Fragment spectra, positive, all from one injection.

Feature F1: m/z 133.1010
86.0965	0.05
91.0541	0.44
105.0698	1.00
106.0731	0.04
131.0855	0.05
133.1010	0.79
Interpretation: Composition C10H13+; not identified further. (p = 1.00). Retention 3.2 min.
Fragment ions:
  m/z 133.1010 C10H13+ (precursor)
  m/z 105.0698 C8H9+ (C2H4 lost)
  m/z 91.0541 C7H7+ (C3H6 lost)

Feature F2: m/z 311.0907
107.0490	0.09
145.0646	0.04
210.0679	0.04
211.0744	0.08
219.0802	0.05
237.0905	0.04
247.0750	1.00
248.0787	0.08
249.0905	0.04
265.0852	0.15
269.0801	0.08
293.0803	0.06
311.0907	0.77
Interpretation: Composition C18H15O5+; not identified further. (p = 1.00). Retention 3.2 min.
Fragment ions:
  m/z 311.0907 C18H15O5+ (precursor)
  m/z 293.0803 C18H13O4+ (H2O lost)
  m/z 269.0801 C16H13O4+ (C2H2O lost)
  m/z 265.0852 C17H13O3+ (CH2O2 lost)
  m/z 249.0905 C17H13O2+ (CH2O3 lost)
  m/z 247.0750 C17H11O2+ (CH2O2 + H2O lost)
  m/z 237.0905 C16H13O2+ (C2H2O3 lost)
  m/z 219.0802 C16H11O+ (C2H4O4 lost)
  m/z 211.0744 C14H11O2+
  m/z 145.0646 C10H9O+
  m/z 107.0490 C7H7O+

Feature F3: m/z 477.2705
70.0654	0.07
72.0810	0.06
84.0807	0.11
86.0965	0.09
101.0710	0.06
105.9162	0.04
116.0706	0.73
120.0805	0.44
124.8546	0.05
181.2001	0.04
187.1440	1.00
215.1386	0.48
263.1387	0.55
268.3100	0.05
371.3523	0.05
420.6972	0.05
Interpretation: Likely formula C24H36N4O6 ([M+H]+, ion C24H37N4O6+). (p = 0.97). Retention 3.1 min.
Chance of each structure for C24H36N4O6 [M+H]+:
  CCC(C)C(NC(=O)C(N)C(C)O)C(=O)NC(Cc1ccccc1)C(=O)N1CCCC1C(=O)O (in silico) (19%)
  CC(C)CC(NC(=O)C(N)C(C)O)C(=O)NC(Cc1ccccc1)C(=O)N1CCCC1C(=O)O (in silico) (3%)
  not listed (78%)
Fragment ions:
  m/z 263.1387 C14H19N2O3+
  m/z 215.1386 C10H19N2O3+
  m/z 187.1440 C9H19N2O2+
  m/z 120.0805 C8H10N+
  m/z 116.0706 C5H10NO2+
  m/z 101.0710 C4H9N2O+
  m/z 86.0965 C5H12N+
  m/z 84.0807 C5H10N+
  m/z 72.0810 C4H10N+
  m/z 70.0654 C4H8N+

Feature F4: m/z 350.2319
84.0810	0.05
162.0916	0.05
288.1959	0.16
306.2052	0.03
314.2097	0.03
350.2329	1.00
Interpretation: Composition C20H32NO4+; not identified further. (p = 0.99). Retention 3.2 min.
Chance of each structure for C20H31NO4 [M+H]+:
  C=C1CCCC2(C)CC3OC(=O)C(CN(C)CC4OCCO4)C3CC12 (12%)
  not listed (88%)
Fragment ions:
  m/z 350.2329 C20H32NO4+ (precursor)
  m/z 306.2052 C18H28NO3+ (C2H4O lost)
  m/z 288.1959 C18H26NO2+ (C2H6O2 lost)
  m/z 162.0916 C10H12NO+
  m/z 84.0810 C5H10N+

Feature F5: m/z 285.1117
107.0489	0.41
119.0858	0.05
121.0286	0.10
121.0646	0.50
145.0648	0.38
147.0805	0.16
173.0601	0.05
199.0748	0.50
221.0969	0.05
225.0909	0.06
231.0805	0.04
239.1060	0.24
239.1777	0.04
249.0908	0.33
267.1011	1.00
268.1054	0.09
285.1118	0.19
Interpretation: Likely formula C17H16O4 ([M+H]+, ion C17H17O4+). (p = 0.96). Retention 3.1 min.
Fragment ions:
  m/z 285.1118 C17H17O4+ (precursor)
  m/z 267.1011 C17H15O3+ (H2O lost)
  m/z 249.0908 C17H13O2+ (2 H2O lost)
  m/z 239.1060 C16H15O2+ (CH2O2 lost)
  m/z 231.0805 C17H11O+ (3 H2O lost)
  m/z 225.0909 C15H13O2+ (C2H4O2 lost)
  m/z 221.0969 C16H13O+ (CH2O2 + H2O lost)
  m/z 199.0748 C13H11O2+ (C4H6O2 lost)
  m/z 173.0601 C11H9O2+
  m/z 147.0805 C10H11O+
  m/z 145.0648 C10H9O+
  m/z 121.0646 C8H9O+
  m/z 121.0286 C7H5O2+
  m/z 119.0858 C9H11+
  m/z 107.0489 C7H7O+

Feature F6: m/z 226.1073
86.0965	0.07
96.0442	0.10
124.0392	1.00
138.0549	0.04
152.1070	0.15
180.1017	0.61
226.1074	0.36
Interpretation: Likely formula C11H15NO4 ([M+H]+, ion C11H16NO4+). (p = 0.97). Retention 3.2 min.
Chance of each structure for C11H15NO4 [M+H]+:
  Furoyl-leucine, CC(C)CC(NC(=O)c1ccco1)C(=O)O (15%)
  C=C=CC(=O)C(=O)NC(CC(C)C)C(=O)O (in silico) (6%)
  not listed (79%)
Fragment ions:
  m/z 226.1074 C11H16NO4+ (precursor)
  m/z 180.1017 C10H14NO2+ (CH2O2 lost)
  m/z 152.1070 C9H14NO+ (C2H2O3 lost)
  m/z 138.0549 C7H8NO2+ (C4H8O2 lost)
  m/z 124.0392 C6H6NO2+
  m/z 96.0442 C5H6NO+
  m/z 86.0965 C5H12N+

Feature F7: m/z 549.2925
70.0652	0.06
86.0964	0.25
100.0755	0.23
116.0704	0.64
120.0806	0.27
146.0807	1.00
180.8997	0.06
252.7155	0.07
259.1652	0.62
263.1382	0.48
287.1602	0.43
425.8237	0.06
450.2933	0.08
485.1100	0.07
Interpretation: Likely formula C27H40N4O8 ([M+H]+, ion C27H41N4O8+). (p = 0.96). Retention 3.2 min.
Fragment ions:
  m/z 287.1602 C13H23N2O5+
  m/z 263.1382 C14H19N2O3+
  m/z 259.1652 C12H23N2O4+
  m/z 146.0807 C6H12NO3+
  m/z 120.0806 C8H10N+
  m/z 116.0704 C5H10NO2+
  m/z 100.0755 C5H10NO+
  m/z 86.0964 C5H12N+
  m/z 70.0652 C4H8N+

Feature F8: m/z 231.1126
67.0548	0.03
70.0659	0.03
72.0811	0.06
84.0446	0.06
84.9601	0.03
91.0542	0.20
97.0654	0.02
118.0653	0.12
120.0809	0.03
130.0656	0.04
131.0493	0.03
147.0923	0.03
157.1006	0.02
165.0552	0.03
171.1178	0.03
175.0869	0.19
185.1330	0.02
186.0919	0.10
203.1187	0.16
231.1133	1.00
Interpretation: Composition C13H15N2O2+; not identified further. (p = 0.99). Retention 3.2 min.
Chance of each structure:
  O=C1NC2CCC(=O)N2C1Cc1ccccc1 as [M+H]+ (6%)
  3-benzyl-6-(2-hydroxyethyl)piperazine-2,5-dione, O=C1NC(Cc2ccccc2)C(=O)NC1CCO as [M+H-H2O]+ (4%)
  not listed (90%)
Fragment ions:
  m/z 231.1133 C13H15N2O2+ (precursor)
  m/z 203.1187 C12H15N2O+ (CO lost)
  m/z 186.0919 C12H12NO+ (CH3NO lost)
  m/z 175.0869 C10H11N2O+ (C3H4O lost)
  m/z 157.1006 C12H13+ (CH2N2O2 lost)
  m/z 147.0923 C9H11N2+ (C4H4O2 lost)
  m/z 131.0493 C9H7O+
  m/z 130.0656 C9H8N+
  m/z 120.0809 C8H10N+
  m/z 118.0653 C8H8N+
  m/z 97.0654 C6H9O+
  m/z 91.0542 C7H7+
  m/z 84.0446 C4H6NO+
  m/z 72.0811 C4H10N+
  m/z 70.0659 C4H8N+
  m/z 67.0548 C5H7+

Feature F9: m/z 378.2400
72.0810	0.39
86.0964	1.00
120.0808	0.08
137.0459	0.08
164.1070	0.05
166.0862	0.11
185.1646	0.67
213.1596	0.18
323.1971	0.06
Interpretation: Likely formula C20H31N3O4 ([M+H]+, ion C20H32N3O4+). Likely class: Polypeptides. (p = 0.99). Retention 3.1 min.
Chance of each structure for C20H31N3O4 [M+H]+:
  Ile-Val-Phe, CCC(C)C(N)C(=O)NC(C(=O)NC(Cc1ccccc1)C(=O)O)C(C)C (44%)
  Leu-Val-Phe, CC(C)CC(N)C(=O)NC(C(=O)NC(Cc1ccccc1)C(=O)O)C(C)C (4%)
  Val-Ile-Phe, CCC(C)C(NC(=O)C(N)C(C)C)C(=O)NC(Cc1ccccc1)C(=O)O (3%)
  not listed (49%)
Fragment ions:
  m/z 323.1971 C17H27N2O4+ (C3H5N lost)
  m/z 213.1596 C11H21N2O2+
  m/z 185.1646 C10H21N2O+
  m/z 166.0862 C9H12NO2+
  m/z 164.1070 C10H14NO+
  m/z 120.0808 C8H10N+
  m/z 86.0964 C5H12N+
  m/z 72.0810 C4H10N+

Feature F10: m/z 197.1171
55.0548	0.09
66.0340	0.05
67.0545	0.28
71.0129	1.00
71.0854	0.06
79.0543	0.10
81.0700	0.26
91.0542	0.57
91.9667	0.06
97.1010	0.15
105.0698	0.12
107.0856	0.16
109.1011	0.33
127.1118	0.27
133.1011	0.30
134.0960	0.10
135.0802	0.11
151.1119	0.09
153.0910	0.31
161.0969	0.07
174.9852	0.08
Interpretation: Composition C11H17O3+; not identified further. (p = 0.99). Retention 3.1 min.
Fragment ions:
  m/z 161.0969 C11H13O+ (2 H2O lost)
  m/z 153.0910 C9H13O2+ (C2H4O lost)
  m/z 151.1119 C10H15O+ (CH2O2 lost)
  m/z 135.0802 C9H11O+ (C2H6O2 lost)
  m/z 133.1011 C10H13+ (CH2O2 + H2O lost)
  m/z 127.1118 C8H15O+ (C3H2O2 lost)
  m/z 109.1011 C8H13+ (C3H4O3 lost)
  m/z 107.0856 C8H11+ (C3H6O3 lost)
  m/z 105.0698 C8H9+ (C3H8O3 lost)
  m/z 97.1010 C7H13+
  m/z 91.0542 C7H7+
  m/z 81.0700 C6H9+
  m/z 79.0543 C6H7+
  m/z 71.0854 C5H11+
  m/z 71.0129 C3H3O2+
  m/z 67.0545 C5H7+
  m/z 55.0548 C4H7+

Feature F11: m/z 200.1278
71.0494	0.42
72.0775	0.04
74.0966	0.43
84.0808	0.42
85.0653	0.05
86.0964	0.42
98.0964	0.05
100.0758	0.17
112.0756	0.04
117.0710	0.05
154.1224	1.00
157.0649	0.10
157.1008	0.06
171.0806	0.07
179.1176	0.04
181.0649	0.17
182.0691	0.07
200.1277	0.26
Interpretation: Composition C10H18NO3+; not identified further. (p = 1.00). Retention 3.1 min.
Fragment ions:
  m/z 200.1277 C10H18NO3+ (precursor)
  m/z 154.1224 C9H16NO+ (CH2O2 lost)
  m/z 112.0756 C6H10NO+ (C4H8O2 lost)
  m/z 100.0758 C5H10NO+
  m/z 98.0964 C6H12N+
  m/z 86.0964 C5H12N+
  m/z 85.0653 C5H9O+
  m/z 84.0808 C5H10N+
  m/z 74.0966 C4H12N+
  m/z 71.0494 C4H7O+

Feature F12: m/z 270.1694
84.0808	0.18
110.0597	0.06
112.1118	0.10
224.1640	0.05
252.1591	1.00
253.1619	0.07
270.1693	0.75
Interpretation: Composition C14H24NO4+; not identified further. (p = 1.00). Retention 3.1 min.
Chance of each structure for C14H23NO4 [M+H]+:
  O=C(O)CCCCCCCC(=O)C=CC=NCCO (14%)
  CCCCCCCC(O)=C1C(=O)C(CCO)N=C1O (in silico) (3%)
  not listed (83%)
Fragment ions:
  m/z 270.1693 C14H24NO4+ (precursor)
  m/z 252.1591 C14H22NO3+ (H2O lost)
  m/z 224.1640 C13H22NO2+ (CH2O2 lost)
  m/z 112.1118 C7H14N+
  m/z 110.0597 C6H8NO+
  m/z 84.0808 C5H10N+

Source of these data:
Sample origin: Mus musculus
Instrument: Q Exactive
Strain: C57BL/6N
Method: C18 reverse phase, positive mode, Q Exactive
Material: stool
Extract: methanol-water (1:1)
Treatment: BBS (control)
Sleep: sleep deprivation
Time: post stress
Latitude and longitude as deposited: 42.06 N, 87.67 W
Data set: ONR Primary - Stool
Accession: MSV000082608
